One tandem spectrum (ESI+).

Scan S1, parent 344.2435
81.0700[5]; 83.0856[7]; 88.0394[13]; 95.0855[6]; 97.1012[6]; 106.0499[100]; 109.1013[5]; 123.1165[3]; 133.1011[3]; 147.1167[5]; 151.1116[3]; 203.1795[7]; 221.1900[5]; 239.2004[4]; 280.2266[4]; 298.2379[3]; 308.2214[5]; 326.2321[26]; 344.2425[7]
Level 3: related to FA 15:1 amide of serine, with +O (+15.9949 Da). 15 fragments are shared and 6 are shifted. Ion C18H34NO5+, neutral C18H33NO5. Probably an extra oxygen (hydroxylated or oxidized form); the site is not known. The scaffold is a hypothesis. Elutes at 3.2 min.
Fragment ions: m/z 344.2425 C18H34NO5+ (precursor); m/z 326.2321 C18H32NO4+ (loss of H2O); m/z 280.2266 C17H30NO2+ (loss of CH2O2 + H2O); m/z 239.2004 C15H27O2+; m/z 221.1900 C15H25O+; m/z 151.1116 C10H15O+; m/z 123.1165 C9H15+; m/z 109.1013 C8H13+; m/z 106.0499 C3H8NO3+; m/z 97.1012 C7H13+; m/z 95.0855 C7H11+; m/z 88.0394 C3H6NO2+; m/z 83.0856 C6H11+; m/z 81.0700 C6H9+

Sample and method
Organism or sample type: Zea mays, Bacillus subtilis
Mass spectrometer: Q-Exactive
Preparation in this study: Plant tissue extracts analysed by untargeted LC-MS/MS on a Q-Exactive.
Time: time point T4
Material: seed
Project: Corn Time Laps II
Accession: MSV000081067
